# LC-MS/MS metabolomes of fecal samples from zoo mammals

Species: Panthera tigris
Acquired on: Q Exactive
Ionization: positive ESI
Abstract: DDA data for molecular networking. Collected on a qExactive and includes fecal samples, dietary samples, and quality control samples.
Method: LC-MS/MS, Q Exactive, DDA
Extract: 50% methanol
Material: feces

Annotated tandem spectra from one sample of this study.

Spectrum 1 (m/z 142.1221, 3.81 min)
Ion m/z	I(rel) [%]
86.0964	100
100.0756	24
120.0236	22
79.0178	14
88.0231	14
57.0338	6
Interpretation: Ion formula C8H16NO+; adduct and structure open.
Peak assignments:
- 57.0338 C3H5O+ (C5H11N lost)
- 86.0964 C5H12N+ (C3H4O lost)
- 100.0756 C5H10NO+ (C3H6 lost)

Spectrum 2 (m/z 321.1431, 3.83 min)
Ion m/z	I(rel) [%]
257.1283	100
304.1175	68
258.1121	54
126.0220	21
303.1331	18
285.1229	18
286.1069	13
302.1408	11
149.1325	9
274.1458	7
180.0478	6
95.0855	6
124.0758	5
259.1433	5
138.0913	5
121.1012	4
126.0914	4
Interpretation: Ion formula C16H21N2O5+; adduct and structure open.
Peak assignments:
- 95.0855 C7H11+
- 121.1012 C9H13+
- 124.0758 C7H10NO+
- 126.0914 C7H12NO+
- 138.0913 C8H12NO+
- 149.1325 C11H17+
- 257.1283 C15H17N2O2+ (CH2O2 + H2O lost)
- 258.1121 C15H16NO3+ (CH5NO2 lost)
- 259.1433 C15H19N2O2+ (CH2O3 lost)
- 285.1229 C16H17N2O3+ (2 H2O lost)
- 286.1069 C16H16NO4+ (H2O + NH3 lost)
- 303.1331 C16H19N2O4+ (H2O lost)
- 304.1175 C16H18NO5+ (NH3 lost)

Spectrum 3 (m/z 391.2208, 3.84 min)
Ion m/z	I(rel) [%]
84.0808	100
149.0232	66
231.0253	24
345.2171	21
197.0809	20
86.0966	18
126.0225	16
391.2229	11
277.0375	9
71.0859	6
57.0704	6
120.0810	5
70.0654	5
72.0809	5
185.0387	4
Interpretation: Tentative composition C21H31N2O5+.
Peak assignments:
- 57.0704 C4H9+
- 70.0654 C4H8N+
- 71.0859 C5H11+
- 72.0809 C4H10N+
- 84.0808 C5H10N+
- 86.0966 C5H12N+
- 120.0810 C8H10N+
- 149.0232 C8H5O3+
- 197.0809 C10H13O4+
- 345.2171 C20H29N2O3+ (CH2O2 lost)
- 391.2229 C21H31N2O5+ precursor

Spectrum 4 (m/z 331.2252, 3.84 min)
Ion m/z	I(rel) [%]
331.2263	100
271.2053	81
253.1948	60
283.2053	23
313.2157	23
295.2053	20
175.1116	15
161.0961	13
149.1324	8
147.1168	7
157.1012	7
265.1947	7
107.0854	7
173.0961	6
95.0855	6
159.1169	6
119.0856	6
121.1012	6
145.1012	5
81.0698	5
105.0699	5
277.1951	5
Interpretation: Ion formula C21H31O3+; adduct and structure open.
Peak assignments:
- 81.0698 C6H9+
- 95.0855 C7H11+
- 105.0699 C8H9+
- 107.0854 C8H11+
- 119.0856 C9H11+
- 121.1012 C9H13+
- 145.1012 C11H13+
- 147.1168 C11H15+
- 149.1324 C11H17+
- 157.1012 C12H13+
- 159.1169 C12H15+
- 161.0961 C11H13O+
- 173.0961 C12H13O+
- 175.1116 C12H15O+
- 253.1948 C19H25+ (C2H6O3 lost)
- 265.1947 C20H25+ (CH6O3 lost)
- 271.2053 C19H27O+ (C2H4O2 lost)
- 277.1951 C21H25+ (3 H2O lost)
- 283.2053 C20H27O+ (CH4O2 lost)
- 295.2053 C21H27O+ (2 H2O lost)
- 313.2157 C21H29O2+ (H2O lost)
- 331.2263 C21H31O3+ precursor

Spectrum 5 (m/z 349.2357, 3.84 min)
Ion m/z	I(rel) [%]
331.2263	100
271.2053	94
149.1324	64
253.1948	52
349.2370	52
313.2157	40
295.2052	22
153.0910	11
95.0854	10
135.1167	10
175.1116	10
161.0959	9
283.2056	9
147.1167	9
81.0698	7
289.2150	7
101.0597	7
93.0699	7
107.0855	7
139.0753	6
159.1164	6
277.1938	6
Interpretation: C21H33O4+; most likely C21H32O4 as [M+H]+. No structure assigned. Class: Steroids and steroid derivatives.
Structure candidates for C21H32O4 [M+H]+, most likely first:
- Alfadolone, CC12CC(=O)C3C(CCC4CC(O)CCC43C)C1CCC2C(=O)CO (0.30)
- CC(=O)C1(O)CCC2C3CCC4CC(O)CCC4(C)C3C(=O)CC21C (0.19)
- CC12CCC3C(CCC4=CC(=O)CC(O)C43C)C1CCC2C(O)CO (0.05)
- CC(=O)C1CCC2C3CCC4CC(O)C(O)CC4(C)C3C(=O)CC12C (0.03)
- other (0.43)
Peak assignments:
- 81.0698 C6H9+
- 93.0699 C7H9+
- 95.0854 C7H11+
- 101.0597 C5H9O2+
- 107.0855 C8H11+
- 135.1167 C10H15+
- 139.0753 C8H11O2+
- 147.1167 C11H15+
- 149.1324 C11H17+
- 153.0910 C9H13O2+
- 159.1164 C12H15+
- 161.0959 C11H13O+
- 175.1116 C12H15O+
- 253.1948 C19H25+ (C2H8O4 lost)
- 271.2053 C19H27O+ (C2H6O3 lost)
- 283.2056 C20H27O+ (CH6O3 lost)
- 289.2150 C19H29O2+ (C2H4O2 lost)
- 295.2052 C21H27O+ (3 H2O lost)
- 313.2157 C21H29O2+ (2 H2O lost)
- 331.2263 C21H31O3+ (H2O lost)
- 349.2370 C21H33O4+ precursor

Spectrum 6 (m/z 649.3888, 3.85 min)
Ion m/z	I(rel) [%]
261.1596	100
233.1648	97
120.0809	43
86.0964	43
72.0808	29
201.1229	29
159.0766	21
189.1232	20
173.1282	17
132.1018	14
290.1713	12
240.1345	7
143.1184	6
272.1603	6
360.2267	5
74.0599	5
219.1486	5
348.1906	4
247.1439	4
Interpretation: C32H53N6O8+; most likely C32H52N6O8 as [M+H]+. No structure assigned. Class: Polypeptides.
Peak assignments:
- 72.0808 C4H10N+
- 74.0599 C3H8NO+
- 86.0964 C5H12N+
- 120.0809 C8H10N+
- 132.1018 C6H14NO2+
- 143.1184 C7H15N2O+
- 159.0766 C6H11N2O3+
- 173.1282 C8H17N2O2+
- 189.1232 C8H17N2O3+
- 201.1229 C9H17N2O3+
- 219.1486 C13H19N2O+
- 233.1648 C14H21N2O+
- 240.1345 C11H18N3O3+
- 247.1439 C14H19N2O2+
- 261.1596 C15H21N2O2+
- 272.1603 C12H22N3O4+
- 290.1713 C12H24N3O5+

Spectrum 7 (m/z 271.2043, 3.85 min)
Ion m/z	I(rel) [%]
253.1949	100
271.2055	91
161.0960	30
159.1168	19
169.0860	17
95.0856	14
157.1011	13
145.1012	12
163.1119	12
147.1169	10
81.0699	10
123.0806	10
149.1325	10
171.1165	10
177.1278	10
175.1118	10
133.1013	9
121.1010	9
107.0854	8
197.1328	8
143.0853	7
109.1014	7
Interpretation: Ion formula C19H27O+; adduct and structure open. Class: Steroids and steroid derivatives. Possibly formed in the source. Co-elutes with 4, which gives this ion as a fragment: possibly formed in the source.
Peak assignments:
- 81.0699 C6H9+
- 95.0856 C7H11+
- 107.0854 C8H11+
- 109.1014 C8H13+
- 121.1010 C9H13+
- 123.0806 C8H11O+
- 133.1013 C10H13+
- 143.0853 C11H11+
- 145.1012 C11H13+
- 147.1169 C11H15+
- 149.1325 C11H17+
- 157.1011 C12H13+
- 159.1168 C12H15+
- 161.0960 C11H13O+
- 163.1119 C11H15O+
- 171.1165 C13H15+
- 175.1118 C12H15O+ (C7H12 lost)
- 177.1278 C12H17O+ (C7H10 lost)
- 197.1328 C15H17+ (C4H10O lost)
- 253.1949 C19H25+ (H2O lost)
- 271.2055 C19H27O+ precursor

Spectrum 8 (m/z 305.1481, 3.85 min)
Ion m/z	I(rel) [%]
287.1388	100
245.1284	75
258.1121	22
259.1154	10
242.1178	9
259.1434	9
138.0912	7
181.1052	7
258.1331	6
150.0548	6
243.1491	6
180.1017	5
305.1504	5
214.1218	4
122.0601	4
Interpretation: C16H21N2O4+; most likely C16H20N2O4 as [M+H]+. No structure assigned. Class: Pyrrolines.
Structure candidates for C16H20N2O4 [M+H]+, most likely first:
- CCC1=C(C=C2NC(=O)C(CCC(=O)O)=C2C)NC(=O)C1C (0.11)
- CCC1C(=O)NC(C=C2NC(=O)C(CCC(=O)O)=C2C)=C1C (0.11)
- other (0.78)
Peak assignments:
- 122.0601 C7H8NO+
- 138.0912 C8H12NO+
- 150.0548 C8H8NO2+
- 180.1017 C10H14NO2+
- 214.1218 C14H16NO+ (C2H5NO3 lost)
- 242.1178 C15H16NO2+ (CH5NO2 lost)
- 243.1491 C15H19N2O+ (CH2O3 lost)
- 245.1284 C14H17N2O2+ (C2H4O2 lost)
- 258.1121 C15H16NO3+ (CH5NO lost)
- 259.1434 C15H19N2O2+ (CH2O2 lost)
- 287.1388 C16H19N2O3+ (H2O lost)
- 305.1504 C16H21N2O4+ precursor

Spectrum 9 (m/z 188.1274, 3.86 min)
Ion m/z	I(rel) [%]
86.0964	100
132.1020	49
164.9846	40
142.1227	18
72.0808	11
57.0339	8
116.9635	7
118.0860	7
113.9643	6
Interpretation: C9H18NO3+; most likely C9H17NO3 as [M+H]+. No structure assigned. Class: Carboxylic acids and derivatives.
Peak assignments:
- 57.0339 C3H5O+
- 72.0808 C4H10N+
- 86.0964 C5H12N+
- 118.0860 C5H12NO2+ (C4H6O lost)
- 132.1020 C6H14NO2+ (C3H4O lost)
- 142.1227 C8H16NO+ (CH2O2 lost)

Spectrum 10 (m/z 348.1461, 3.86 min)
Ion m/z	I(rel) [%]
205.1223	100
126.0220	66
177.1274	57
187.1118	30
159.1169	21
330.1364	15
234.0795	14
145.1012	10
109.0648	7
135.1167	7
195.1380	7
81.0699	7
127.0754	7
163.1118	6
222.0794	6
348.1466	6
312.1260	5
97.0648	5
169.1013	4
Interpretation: Ion formula C15H26NO6S+; adduct and structure open.
Structure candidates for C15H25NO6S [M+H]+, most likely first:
- CC(=CCC(=O)NCCS(=O)(=O)O)CCC=C(C)CCC(=O)O (in silico) (0.10)
- other (0.90)
Peak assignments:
- 81.0699 C6H9+
- 97.0648 C6H9O+
- 109.0648 C7H9O+
- 126.0220 C2H8NO3S+
- 127.0754 C7H11O2+
- 135.1167 C10H15+
- 145.1012 C11H13+
- 159.1169 C12H15+
- 163.1118 C11H15O+
- 169.1013 C13H13+
- 177.1274 C12H17O+
- 187.1118 C13H15O+
- 195.1380 C12H19O2+
- 205.1223 C13H17O2+
- 222.0794 C8H16NO4S+
- 234.0795 C9H16NO4S+
- 312.1260 C15H22NO4S+ (2 H2O lost)
- 330.1364 C15H24NO5S+ (H2O lost)
- 348.1466 C15H26NO6S+ precursor

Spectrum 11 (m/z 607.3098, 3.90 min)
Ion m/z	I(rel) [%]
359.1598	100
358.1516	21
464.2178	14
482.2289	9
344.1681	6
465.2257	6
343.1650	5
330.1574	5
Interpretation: C33H43N4O7+; most likely C33H42N4O7 as [M+H]+. No structure assigned. Class: Tetrapyrroles and derivatives.
Peak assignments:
- 343.1650 C19H23N2O4+
- 358.1516 C19H22N2O5+•
- 359.1598 C19H23N2O5+
- 464.2178 C26H30N3O5+
- 482.2289 C26H32N3O6+

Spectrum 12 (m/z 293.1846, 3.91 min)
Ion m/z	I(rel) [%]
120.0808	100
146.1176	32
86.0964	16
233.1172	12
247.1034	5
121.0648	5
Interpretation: C16H25N2O3+; most likely C16H24N2O3 as [M+H]+. No structure assigned. Class: Carboxylic acids and derivatives.
Structure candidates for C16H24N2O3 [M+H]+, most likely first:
- COC(=O)C(CC(C)C)NC(=O)C(N)Cc1ccccc1 (0.46)
- COC(=O)C(Cc1ccccc1)NC(=O)C(N)CC(C)C (0.07)
- CCC(C)C(NC(=O)C(N)Cc1ccccc1)C(=O)OC (in silico) (0.03)
- other (0.44)
Peak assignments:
- 86.0964 C5H12N+
- 120.0808 C8H10N+
- 121.0648 C8H9O+
- 146.1176 C7H16NO2+
- 233.1172 C14H17O3+ (C2H8N2 lost)

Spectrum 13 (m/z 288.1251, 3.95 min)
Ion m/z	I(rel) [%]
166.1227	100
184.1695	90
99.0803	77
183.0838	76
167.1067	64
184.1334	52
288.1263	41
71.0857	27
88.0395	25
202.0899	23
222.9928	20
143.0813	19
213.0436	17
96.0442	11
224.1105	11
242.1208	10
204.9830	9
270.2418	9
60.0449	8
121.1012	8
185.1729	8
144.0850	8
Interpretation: Ion formula C13H22NO4S+; adduct and structure open. Class: Carboxylic acids and derivatives.
Peak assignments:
- 60.0449 C2H6NO+
- 71.0857 C5H11+
- 88.0395 C3H6NO2+
- 96.0442 C5H6NO+
- 99.0803 C6H11O+
- 121.1012 C9H13+
- 166.1227 C10H16NO+
- 167.1067 C10H15O2+
- 183.0838 C10H15OS+
- 184.1334 C10H18NO2+
- 184.1695 C11H22NO+
- 202.0899 C9H16NO2S+ (C4H6O2 lost)
- 224.1105 C12H18NOS+ (CH2O2 + H2O lost)
- 242.1208 C12H20NO2S+ (CH2O2 lost)
- 288.1263 C13H22NO4S+ precursor

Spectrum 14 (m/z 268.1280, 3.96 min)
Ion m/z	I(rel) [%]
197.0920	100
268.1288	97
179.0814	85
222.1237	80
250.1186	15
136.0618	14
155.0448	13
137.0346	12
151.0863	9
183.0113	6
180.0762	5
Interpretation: C12H18N3O4+; most likely C12H17N3O4 as [M+H]+. No structure assigned.
Peak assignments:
- 137.0346 C6H5N2O2+
- 151.0863 C8H11N2O+
- 155.0448 C6H7N2O3+
- 179.0814 C9H11N2O2+ (C3H7NO2 lost)
- 180.0762 C8H10N3O2+ (C4H8O2 lost)
- 197.0920 C9H13N2O3+ (C3H5NO lost)
- 222.1237 C11H16N3O2+ (CH2O2 lost)
- 250.1186 C12H16N3O3+ (H2O lost)
- 268.1288 C12H18N3O4+ precursor

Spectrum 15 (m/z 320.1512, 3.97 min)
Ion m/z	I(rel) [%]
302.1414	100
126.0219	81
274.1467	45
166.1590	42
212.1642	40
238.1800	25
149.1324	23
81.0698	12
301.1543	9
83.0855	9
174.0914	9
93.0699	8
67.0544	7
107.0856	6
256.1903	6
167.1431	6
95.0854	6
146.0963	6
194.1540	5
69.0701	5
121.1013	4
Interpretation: Ion formula C14H26NO5S+; adduct and structure open.
Peak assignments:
- 67.0544 C5H7+
- 69.0701 C5H9+
- 81.0698 C6H9+
- 83.0855 C6H11+
- 93.0699 C7H9+
- 95.0854 C7H11+
- 107.0856 C8H11+
- 121.1013 C9H13+
- 126.0219 C2H8NO3S+
- 146.0963 C10H12N+
- 149.1324 C11H17+
- 166.1590 C11H20N+
- 167.1431 C11H19O+
- 174.0914 C11H12NO+
- 194.1540 C12H20NO+
- 212.1642 C12H22NO2+
- 238.1800 C14H24NO2+ (H2O3S lost)
- 256.1903 C14H26NO3+ (O2S lost)
- 274.1467 C13H24NO3S+ (CH2O2 lost)
- 302.1414 C14H24NO4S+ (H2O lost)

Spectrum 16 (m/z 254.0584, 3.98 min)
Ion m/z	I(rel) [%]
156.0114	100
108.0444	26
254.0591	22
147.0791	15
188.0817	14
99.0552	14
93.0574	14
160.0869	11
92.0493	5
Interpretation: C10H12N3O3S+; most likely C10H11N3O3S as [M+H]+. No structure assigned. Class: Benzene and substituted derivatives.
Peak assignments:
- 92.0493 C6H6N+
- 93.0574 C6H7N+•
- 99.0552 C4H7N2O+
- 108.0444 C6H6NO+
- 147.0791 C8H9N3+•
- 156.0114 C6H6NO2S+ (C4H6N2O lost)
- 160.0869 C9H10N3+ (CH2O3S lost)
- 188.0817 C10H10N3O+ (H2O2S lost)
- 254.0591 C10H12N3O3S+ precursor

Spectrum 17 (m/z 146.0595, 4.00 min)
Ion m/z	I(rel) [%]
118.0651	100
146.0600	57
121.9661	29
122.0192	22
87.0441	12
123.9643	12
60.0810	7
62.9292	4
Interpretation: Ion formula C9H8NO+; adduct and structure open. Class: Indoles and derivatives.
Peak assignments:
- 118.0651 C8H8N+ (CO lost)
- 146.0600 C9H8NO+ precursor

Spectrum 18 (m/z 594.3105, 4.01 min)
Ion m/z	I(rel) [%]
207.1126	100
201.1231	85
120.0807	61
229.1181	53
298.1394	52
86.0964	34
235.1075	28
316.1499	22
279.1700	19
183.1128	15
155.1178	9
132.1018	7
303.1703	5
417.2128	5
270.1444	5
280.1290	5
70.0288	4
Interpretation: C28H44N5O9+; most likely C28H43N5O9 as [M+H]+. No structure assigned. Class: Polypeptides.
Peak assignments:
- 70.0288 C3H4NO+
- 86.0964 C5H12N+
- 120.0807 C8H10N+
- 132.1018 C6H14NO2+
- 155.1178 C8H15N2O+
- 183.1128 C9H15N2O2+
- 201.1231 C9H17N2O3+
- 207.1126 C11H15N2O2+
- 229.1181 C10H17N2O4+
- 235.1075 C12H15N2O3+
- 270.1444 C12H20N3O4+
- 279.1700 C15H23N2O3+
- 280.1290 C13H18N3O4+
- 298.1394 C13H20N3O5+
- 303.1703 C17H23N2O3+
- 316.1499 C13H22N3O6+

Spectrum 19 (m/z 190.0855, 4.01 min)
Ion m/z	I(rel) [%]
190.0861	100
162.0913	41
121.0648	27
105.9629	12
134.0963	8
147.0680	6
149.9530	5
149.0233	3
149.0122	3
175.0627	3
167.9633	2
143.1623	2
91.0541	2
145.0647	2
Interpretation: Ion formula C11H12NO2+; adduct and structure open.
Peak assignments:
- 91.0541 C7H7+ (C4H5NO2 lost)
- 121.0648 C8H9O+ (C3H3NO lost)
- 134.0963 C9H12N+ (C2O2 lost)
- 145.0647 C10H9O+ (CH3NO lost)
- 147.0680 C9H9NO+•
- 162.0913 C10H12NO+ (CO lost)
- 190.0861 C11H12NO2+ precursor

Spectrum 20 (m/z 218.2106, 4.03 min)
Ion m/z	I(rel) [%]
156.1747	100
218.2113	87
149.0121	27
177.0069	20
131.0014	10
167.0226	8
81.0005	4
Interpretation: C12H28NO2+; most likely C12H27NO2 as [M+H]+. No structure assigned. Class: Organonitrogen compounds.
Structure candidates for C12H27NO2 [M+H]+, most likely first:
- 2-[2-(octylamino)ethoxy]ethanol, CCCCCCCCNCCOCCO (0.29)
- other (0.71)
Peak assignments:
- 156.1747 C10H22N+ (C2H6O2 lost)
- 218.2113 C12H28NO2+ precursor

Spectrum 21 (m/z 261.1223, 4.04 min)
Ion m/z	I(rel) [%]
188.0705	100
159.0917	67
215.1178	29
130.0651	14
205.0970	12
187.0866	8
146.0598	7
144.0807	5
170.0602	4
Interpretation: C14H17N2O3+; most likely C14H16N2O3 as [M+H]+. No structure assigned. Class: Carboxylic acids and derivatives.
Structure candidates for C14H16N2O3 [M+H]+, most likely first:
- 3-(1H-indol-3-yl)-2-(propanoylamino)propanoic acid, CCC(=O)NC(Cc1c[nH]c2ccccc12)C(=O)O (in silico) (0.12)
- other (0.88)
Peak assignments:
- 130.0651 C9H8N+
- 144.0807 C10H10N+
- 146.0598 C9H8NO+
- 159.0917 C10H11N2+
- 170.0602 C11H8NO+ (C3H9NO2 lost)
- 187.0866 C11H11N2O+ (C3H6O2 lost)
- 188.0705 C11H10NO2+ (C3H7NO lost)
- 205.0970 C11H13N2O2+ (C3H4O lost)
- 215.1178 C13H15N2O+ (CH2O2 lost)

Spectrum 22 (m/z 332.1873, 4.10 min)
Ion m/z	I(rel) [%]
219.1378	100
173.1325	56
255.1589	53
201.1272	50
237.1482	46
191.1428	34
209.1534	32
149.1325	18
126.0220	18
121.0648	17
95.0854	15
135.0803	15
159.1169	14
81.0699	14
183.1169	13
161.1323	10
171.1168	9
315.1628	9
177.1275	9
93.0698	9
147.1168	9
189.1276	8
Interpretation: Ion formula C16H30NO4S+; adduct and structure open.
Peak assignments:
- 81.0699 C6H9+
- 93.0698 C7H9+
- 95.0854 C7H11+
- 121.0648 C8H9O+
- 135.0803 C9H11O+
- 147.1168 C11H15+
- 149.1325 C11H17+
- 159.1169 C12H15+
- 161.1323 C12H17+
- 171.1168 C13H15+
- 173.1325 C13H17+
- 177.1275 C12H17O+
- 183.1169 C14H15+
- 189.1276 C13H17O+
- 191.1428 C13H19O+
- 201.1272 C14H17O+
- 209.1534 C13H21O2+
- 219.1378 C14H19O2+
- 237.1482 C14H21O3+ (C2H9NOS lost)
- 255.1589 C14H23O4+ (C2H7NS lost)
- 315.1628 C16H27O4S+ (NH3 lost)

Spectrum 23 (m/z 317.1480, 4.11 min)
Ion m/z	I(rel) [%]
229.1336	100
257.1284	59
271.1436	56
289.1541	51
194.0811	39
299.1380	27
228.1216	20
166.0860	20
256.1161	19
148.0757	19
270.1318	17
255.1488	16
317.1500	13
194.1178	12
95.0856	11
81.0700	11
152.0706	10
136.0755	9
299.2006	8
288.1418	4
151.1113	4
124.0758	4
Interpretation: C17H21N2O4+; most likely C17H20N2O4 as [M+H]+. No structure assigned.
Peak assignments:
- 81.0700 C6H9+
- 95.0856 C7H11+
- 124.0758 C7H10NO+
- 136.0755 C8H10NO+
- 148.0757 C9H10NO+
- 151.1113 C10H15O+
- 152.0706 C8H10NO2+
- 166.0860 C9H12NO2+
- 194.0811 C10H12NO3+
- 194.1178 C11H16NO2+
- 229.1336 C14H17N2O+ (C3H4O3 lost)
- 255.1488 C16H19N2O+ (CH2O3 lost)
- 257.1284 C15H17N2O2+ (C2H4O2 lost)
- 271.1436 C16H19N2O2+ (CH2O2 lost)
- 289.1541 C16H21N2O3+ (CO lost)
- 299.1380 C17H19N2O3+ (H2O lost)
- 317.1500 C17H21N2O4+ precursor

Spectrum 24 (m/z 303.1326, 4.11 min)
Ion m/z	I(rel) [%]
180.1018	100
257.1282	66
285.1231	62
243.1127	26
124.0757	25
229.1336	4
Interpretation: Ion formula C16H19N2O4+; adduct and structure open.
Peak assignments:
- 124.0757 C7H10NO+
- 180.1018 C10H14NO2+
- 229.1336 C14H17N2O+ (C2H2O3 lost)
- 243.1127 C14H15N2O2+ (C2H4O2 lost)
- 257.1282 C15H17N2O2+ (CH2O2 lost)
- 285.1231 C16H17N2O3+ (H2O lost)

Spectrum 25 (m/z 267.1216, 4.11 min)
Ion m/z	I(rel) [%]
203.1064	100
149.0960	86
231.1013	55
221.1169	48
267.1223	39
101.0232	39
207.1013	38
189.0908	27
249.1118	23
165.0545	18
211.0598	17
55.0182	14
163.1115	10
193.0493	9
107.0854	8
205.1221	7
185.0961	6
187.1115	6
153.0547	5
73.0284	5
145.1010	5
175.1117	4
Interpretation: Tentative composition C14H19O5+.
Peak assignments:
- 55.0182 C3H3O+
- 73.0284 C3H5O2+
- 101.0232 C4H5O3+
- 107.0854 C8H11+
- 145.1010 C11H13+
- 149.0960 C10H13O+
- 153.0547 C8H9O3+
- 163.1115 C11H15O+
- 165.0545 C9H9O3+
- 175.1117 C12H15O+ (C2H4O4 lost)
- 185.0961 C13H13O+ (CH6O4 lost)
- 187.1115 C13H15O+ (CH4O4 lost)
- 189.0908 C12H13O2+ (C2H6O3 lost)
- 193.0493 C10H9O4+ (C4H10O lost)
- 203.1064 C13H15O2+ (CH2O2 + H2O lost)
- 205.1221 C13H17O2+ (CH2O3 lost)
- 207.1013 C12H15O3+ (C2H4O2 lost)
- 211.0598 C10H11O5+ (C4H8 lost)
- 221.1169 C13H17O3+ (CH2O2 lost)
- 231.1013 C14H15O3+ (2 H2O lost)
- 249.1118 C14H17O4+ (H2O lost)
- 267.1223 C14H19O5+ precursor
